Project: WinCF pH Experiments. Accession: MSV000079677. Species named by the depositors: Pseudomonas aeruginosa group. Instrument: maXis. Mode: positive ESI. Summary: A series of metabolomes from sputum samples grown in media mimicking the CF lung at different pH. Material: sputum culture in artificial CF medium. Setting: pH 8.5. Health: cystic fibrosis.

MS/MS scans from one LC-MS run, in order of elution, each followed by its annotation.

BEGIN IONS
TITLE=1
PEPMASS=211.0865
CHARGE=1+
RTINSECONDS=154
114.0465 10
133.0358 9
140.0500 9 C10H6N+ (C3H5NO lost)
140.0689 10
141.0587 17
167.0732 9
168.0679 100 C11H8N2+•
169.0722 47
170.9183 8
179.0614 14
181.0722 8
183.0890 24
192.0724 9
194.0703 8
196.0627 35 C12H8N2O+•
197.0681 18
198.0713 9
211.0856 17 C13H11N2O+ precursor
END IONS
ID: Likely formula C13H10N2O ([M+H]+, ion C13H11N2O+). Estimated probability 0.92.
Ranked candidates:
  1-Methoxyphenazine, COc1cccc2nc3ccccc3nc12 as [M+H]+ (0.09)
  Pyocyanin, C[n+]1c2ccccc2nc2c([O-])cccc21 as [M+H]+ (0.09)
  C[n+]1c2ccccc2nc2cc(O)ccc21 as [M]+ (0.07)
  none of these (0.75)

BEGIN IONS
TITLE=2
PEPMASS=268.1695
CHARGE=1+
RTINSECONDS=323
113.1165 10
130.0660 21 C9H8N+ (C9H14O lost)
132.0883 10
158.0603 15 C10H8NO+ (C8H14 lost)
159.0681 100 C10H9NO+•
160.0720 22
167.0681 13
168.0794 11
172.0762 48 C11H10NO+ (C7H12 lost)
181.0887 11 C13H11N+•
183.0711 18
184.0764 35 C12H10NO+ (C6H12 lost)
185.0833 15 C12H11NO+•
194.0703 10
198.0914 62 C13H12NO+ (C5H10 lost)
199.0992 14 C13H13NO+•
210.0914 14 C14H12NO+ (C4H10 lost)
268.1664 25 C18H22NO+ precursor
END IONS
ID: Formula only (level 4): C18H21NO, [M+H]+.

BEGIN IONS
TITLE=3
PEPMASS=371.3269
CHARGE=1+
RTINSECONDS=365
95.0497 5 C6H7O+
97.0249 6
104.1045 5
133.0980 5 C5H13N2O2+
136.9385 5
147.1127 6 C6H15N2O2+
181.0375 5
188.8250 6
211.1445 6
211.2066 11 C14H27O+ (C7H16N2O2 lost)
262.8964 5
268.2631 100 C17H34NO+ (C4H9NO2 lost)
268.3275 6
269.2658 20
270.1851 9
271.1270 6
329.1877 5
369.2564 7
END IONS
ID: The ion is C21H43N2O3+. Estimated probability 0.96.

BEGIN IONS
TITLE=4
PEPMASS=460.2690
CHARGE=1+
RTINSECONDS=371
105.0727 11
107.0499 10 C7H7O+
107.0839 9
118.9595 9
119.0848 100 C9H11+
120.0830 18
127.0427 10
133.0616 20
135.0803 49 C9H11O+
136.0770 11
251.9896 14
255.0946 10
259.1714 9
324.2944 10
327.1968 10 C21H27O3+ (C5H11NO3 lost)
329.1919 9
338.9833 10
362.6705 10
END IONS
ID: The ion is C26H38NO6+. Estimated probability 0.94.

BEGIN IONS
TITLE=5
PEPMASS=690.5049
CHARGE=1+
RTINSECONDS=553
122.0493 7
123.1233 7
177.1618 6
184.0744 100 C12H10NO+
185.0726 15
237.2278 7
239.2358 9 C16H31O+
294.1547 7
298.6790 7
309.3187 7
381.3017 7 C23H41O4+
478.2081 6
549.4890 26 C35H65O4+ (C2H8NO4P lost)
550.4039 6
550.4916 16 C31H69NO4P+ (C6H4O4 lost)
551.5049 13 C35H67O4+ (C2H6NO4P lost)
552.5372 17 C35H70NO3+ (C2H3O5P lost)
688.6633 9
END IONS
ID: The ion is C37H73NO8P+. Likely class: Glycerophospholipids. Estimated probability 0.96.

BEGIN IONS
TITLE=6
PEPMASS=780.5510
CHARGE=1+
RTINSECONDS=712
117.0741 18
184.0724 42 C5H15NO4P+
185.0778 18
199.1621 19
260.1648 71 C16H22NO2+
311.3037 18
361.2708 39
390.3046 24
392.2924 19
522.6098 18
601.5067 17
639.5762 25
662.6077 21
724.4935 23 C40H71NO8P+ (C4H8 lost)
757.2214 17
778.5726 18
778.8242 32
780.5491 100 C44H79NO8P+ precursor
END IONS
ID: Fragments are those of a phosphatidylcholine. Mass fits PC 36:5, C44H78NO8P, as [M+H]+.
